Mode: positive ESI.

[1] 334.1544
203.0606:10 204.0679:12 205.0752:12[C14H9N2+ loss of C3H12FNO3] 219.0931:13 231.0899:10[C13H13NO3+•] 245.1068:52 246.1092:9 255.1041:11[C16H14FNO+•] 263.0795:42 268.1452:13 288.1483:18[C16H20N2O3+•] 289.0974:12[C15H14FN2O3+ loss of C2H7N] 296.1366:16 314.1494:66[C17H20N3O3+ loss of HF] 315.1511:11 316.1431:15 332.1397:35 334.1547:100[C17H21FN3O3+ precursor]
-> C17H21FN3O3+; most likely C17H20FN3O3 as [M+H]+. No structure assigned. Likely class: Quinolines and derivatives. (p = 0.93). RT = 2.8 min.
Possible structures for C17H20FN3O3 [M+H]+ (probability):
  CCNCCNc1cc2c(cc1F)c(=O)c(C(=O)O)cn2C1CC1: 0.30
  Pefloxacin, CCn1cc(C(=O)O)c(=O)c2cc(F)c(N3CCN(C)CC3)cc21: 0.10
  none of these: 0.60

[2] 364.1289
169.0202:2 205.0412:10[C10H6FN2O2+ loss of C7H13NO3] 217.0406:4 218.0527:2 231.0625:2 235.0451:2 236.0611:2[C14H7FN3+ loss of C3H12O5] 245.0686:2 250.0360:2 268.0474:3 282.1241:2 288.1143:2[C15H15FN3O2+ loss of C2H4O3] 289.0923:4 306.1223:6[C15H18N2O5+•] 344.1164:6 346.1175:22[C17H17FN3O4+ loss of H2O] 347.1222:6 364.1286:100[C17H19FN3O5+ precursor]
-> C17H19FN3O5+; most likely C17H18FN3O5 as [M+H]+. No structure assigned. (p = 0.91). RT = 2.8 min

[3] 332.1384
191.0562:5 203.0622:15[C11H8FN2O+ loss of C6H11NO2] 204.0692:23 205.0763:22 219.0947:7 231.0552:21[C12H8FN2O2+ loss of C5H11NO] 231.0936:18[C13H12FN2O+ loss of C4H7NO2] 232.0931:5 245.1078:100 246.1121:17 249.0688:6 263.0886:6 268.1465:12 288.1503:53[C16H19FN3O+ loss of CO2] 289.1018:5 289.1522:11 314.1345:15 332.1390:78[C17H19FN3O3+ precursor]
-> C17H19FN3O3+; most likely C17H18FN3O3 as [M+H]+. No structure assigned. (p = 0.95). RT = 2.9 min

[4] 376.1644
193.0434:7 205.0407:13 218.0473:6 219.0609:11[C16H8F+ loss of C3H15N3O4] 220.0649:7 221.0715:6[C11H10FN2O2+ loss of C8H13NO2] 233.0700:29 244.0834:6 259.0768:6[C15H12FO3+ loss of C4H11N3O] 261.1028:100 262.1045:19 301.1219:6 304.1464:6 305.0966:16 332.1759:50[C18H23FN3O2+ loss of CO2] 333.1760:11 334.1795:6 376.1653:25[C19H23FN3O4+ precursor]
-> C19H23FN3O4+; most likely C19H22FN3O4 as [M+H]+. No structure assigned. Likely class: Quinolines and derivatives. (p = 0.92). RT = 3.0 min.
Possible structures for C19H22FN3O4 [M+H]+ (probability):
  CCN1CCN(c2c(F)cc3c(=O)c(C(=O)O)cn4c3c2OCC4C)CC1: 0.10
  CCN1CCN(c2c(F)cc3c(=O)c(C(=O)O)cn(C4CC4)c3c2O)CC1 (in silico): 0.03
  none of these: 0.87

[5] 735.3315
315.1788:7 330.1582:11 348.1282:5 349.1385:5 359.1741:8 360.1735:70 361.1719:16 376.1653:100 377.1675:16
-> No annotation. RT = 3.1 min

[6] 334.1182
188.0713:3 217.0416:18[C11H6FN2O2+ loss of C5H11NO2] 217.0786:2[C12H10FN2O+ loss of C4H7NO3] 218.0403:2 229.0956:5[C13H13N2O2+ loss of C3H4FNO2] 230.0497:8[C12H7FN2O2+•] 235.0509:12 245.0698:4[C16H9N2O+ loss of H8FNO3] 245.1063:2 248.0585:8 263.0805:3[C16H11N2O2+ loss of H6FNO2] 271.1026:3 273.1201:4 291.1319:4 316.1091:24[C16H15FN3O3+ loss of H2O] 317.1133:5 332.1455:3 334.1182:100[C16H17FN3O4+ precursor]
-> C16H17FN3O4+; most likely C16H16FN3O4 as [M+H]+. No structure assigned. Likely class: Quinolines and derivatives. (p = 0.93). RT = 3.4 min.
Possible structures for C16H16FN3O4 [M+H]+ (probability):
  O=CNCCNc1cc2c(cc1F)c(=O)c(C(=O)O)cn2C1CC1 (in silico): 0.11
  CCn1cc(C(=O)O)c(=O)c2cc(F)c(N3CCNC(=O)C3)cc21: 0.04
  none of these: 0.85

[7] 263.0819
149.0577:2 169.0734:1 177.0835:8[C10H10FN2+ loss of C3H2O3] 189.0793:3 203.0614:3[C11H8FN2O+ loss of C2H4O2] 204.0331:29[C10H5FN2O2+•] 205.0383:4 217.0769:10[C12H10FN2O+ loss of CH2O2] 218.0818:1 222.0438:18[C10H7FN2O3+•] 223.0486:3 245.0712:26[C13H10FN2O2+ loss of H2O] 246.0743:5 263.0816:100[C13H12FN2O3+ precursor]
-> C13H12FN2O3+; most likely C13H11FN2O3 as [M+H]+. No structure assigned. (p = 0.99). RT = 3.5 min.
Possible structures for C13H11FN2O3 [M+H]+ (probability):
  Nc1cc2c(cc1F)c(=O)c(C(=O)O)cn2C1CC1: 0.38
  none of these: 0.62

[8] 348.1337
203.0388:1 217.0417:8[C11H6FN2O2+ loss of C6H13NO2] 217.0780:2[C12H10FN2O+ loss of C5H9NO3] 218.0459:2 228.0554:1 229.0406:2[C12H6FN2O2+ loss of C5H13NO2] 230.0483:15 231.0516:2 235.0519:5 245.0715:3 247.0517:4[C12H8FN2O3+ loss of C5H11NO] 248.0592:8 249.0613:1 263.0837:5[C13H12FN2O3+ loss of C4H7NO] 330.1238:23[C17H17FN3O3+ loss of H2O] 331.1286:6 348.1338:100[C17H19FN3O4+ precursor]
-> C17H19FN3O4+; most likely C17H18FN3O4 as [M+H]+. No structure assigned. Likely class: Quinolines and derivatives. (p = 0.91). RT = 3.5 min

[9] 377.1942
121.0641:18[C8H9O+] 135.0806:11[C9H11O+] 145.1040:11 147.0808:40[C10H11O+] 161.0959:10[C11H13O+] 171.0798:28[C12H11O+] 173.0957:20[C12H13O+] 223.1083:14 224.1186:14[C16H16O+•] 237.1274:12 249.1266:10[C18H17O+ loss of C3H12O5] 251.1445:36[C18H19O+ loss of C3H10O5] 265.1579:28[C19H21O+ loss of C2H8O5] 266.1653:100[C19H22O+•] 267.1709:15 277.1591:11[C20H21O+ loss of CH8O5] 341.1678:13 359.1857:12[C21H27O5+ loss of H2O]
-> C21H29O6+; most likely C21H28O6 as [M+H]+. No structure assigned. (p = 0.96). RT = 3.9 min.
Possible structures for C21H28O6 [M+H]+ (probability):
  CC12C=CC(=O)C=C1CCC1C2C(O)CC2(C)C1CCC2(O)C(=O)C(O)O: 0.45
  16alpha-Hydroxyprednisolone, CC12C=CC(=O)C=C1CCC1C2C(O)CC2(C)C1CC(O)C2(O)C(=O)CO: 0.15
  6beta-hydroxyprednisolone, CC12C=CC(=O)C=C1C(O)CC1C2C(O)CC2(C)C1CCC2(O)C(=O)CO: 0.10
  CC12C=CC(=O)C=C1CCC1C2C(O)CC2(C)C(O)(C(=O)CO)CCC12O: 0.08
  16a-Hydroxyprednisolone, CC12C=CC(=O)C=C1CCC1C2C(O)CC2(C)C1CC(O)C2(O)CC(=O)O: 0.03
  none of these: 0.19

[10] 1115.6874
379.2958:5[C22H39N2O3+] 502.2910:5 504.3131:100 505.3170:35 506.3149:9 520.3110:5 522.3242:28 523.3273:10 538.3210:12 540.3347:5
-> The ion is C58H103N2O14S2+. (p = 0.93). RT = 4.5 min.
Possible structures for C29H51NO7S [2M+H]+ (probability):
  CC(CCCC(C)C1CCC2C3C(O)CC4CC(O)CCC4(C)C3CC(O)C12C)C(=O)NCCS(=O)(=O)O: 0.30
  CC(CCCC(C)C1CCC2C3C(O)CC4CC(O)CC(O)C4(C)C3CCC12C)C(=O)NCCS(=O)(=O)O: 0.04
  none of these: 0.66

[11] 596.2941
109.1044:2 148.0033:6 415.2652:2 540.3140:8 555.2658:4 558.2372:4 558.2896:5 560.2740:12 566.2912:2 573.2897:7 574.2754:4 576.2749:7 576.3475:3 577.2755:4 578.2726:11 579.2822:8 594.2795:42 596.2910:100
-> Not annotated. RT = 4.9 min

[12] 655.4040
165.0954:7 173.1312:6 184.0729:16[C9H12O4+•] 199.1486:10[C15H19+] 215.1783:9[C16H23+] 227.1834:8 241.1968:18[C18H25+] 253.1987:11 255.2043:9 279.1757:6[C20H23O+] 315.2286:6 407.3328:6 425.3436:100[C29H45O2+] 426.3460:26 427.3568:10[C29H47O2+] 441.3306:6 443.3545:51[C29H47O3+] 444.3525:9
-> The ion is C35H59O11+. Likely class: Steroids and steroid derivatives. (p = 0.96). RT = 5.5 min

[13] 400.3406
107.0876:5 121.1006:8[C9H13+] 144.1025:40[C7H14NO2+] 147.0994:7 147.1189:9 161.1285:6 175.1472:5[C13H19+] 183.1071:5 184.0752:8 217.1586:5[C15H21O+ loss of C8H25NO3] 239.2368:11[C16H31O+ loss of C7H15NO3] 253.1973:5 267.2097:4 269.1898:5 341.2690:22[C20H37O4+ loss of C3H9N] 342.2549:6 381.3177:5 400.3392:100[C23H46NO4+ precursor]
-> The ion is C23H46NO4+. Likely class: Fatty Acyls. (p = 0.98). RT = 5.9 min

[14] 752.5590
105.0718:6 121.1059:7 146.9849:8[C4H4O4P+] 159.1163:8[C12H15+] 184.0746:100 201.1625:7[C15H21+] 203.1775:22 204.1851:6 269.2309:8 294.3064:8 307.2962:11 359.2571:6[C23H35O3+] 361.2720:86[C23H37O3+] 362.2778:21 387.2950:8 389.3026:10[C25H41O3+] 392.2923:19 613.5464:13
-> The ion is C43H79NO7P+. Likely class: Glycerophospholipids. (p = 0.99). RT = 8.3 min

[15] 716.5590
184.0739:100[C5H15NO4P+] 185.0780:5 252.2671:12[C17H34N+] 264.2679:52[C18H34N+] 265.2662:16 282.2792:4[C18H36NO+] 518.4891:8 536.5068:5[C34H66NO3+ loss of C6H13O4P] 537.5064:4[C38H65O+ loss of C2H14NO6P] 575.4720:6 575.5259:5 577.4805:4 577.5221:5[C37H69O4+ loss of C3H10NO3P]
-> Level 3: PC O-32:2 | C40H78NO7P | [M+H]+. Only the total of carbons and double bonds is known. RT = 8.5 min

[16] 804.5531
105.0708:6[C8H9+] 146.9833:16[C4H4O4P+] 184.0740:100[C5H15NO4P+] 226.9557:15 270.9731:7 313.2463:5 456.9868:5 599.4938:7 606.0070:5 621.4826:10 622.4805:17 623.5007:6 625.5181:8 664.4924:7 672.6169:7 745.4457:6 745.4930:6 746.5133:5[C43H73NO7P+ loss of C3H6O]
-> C46H79NO8P+; most likely C46H78NO8P as [M+H]+. No structure assigned. Likely class: Glycerophospholipids. (p = 1.00). RT = 9.5 min

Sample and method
Source given for the study: animalia
Instrument: maXis
Preparation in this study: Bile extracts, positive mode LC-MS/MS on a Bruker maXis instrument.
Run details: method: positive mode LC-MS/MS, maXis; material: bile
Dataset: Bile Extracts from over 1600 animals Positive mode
Tags: Bile Acids, Animals, Bile Salts
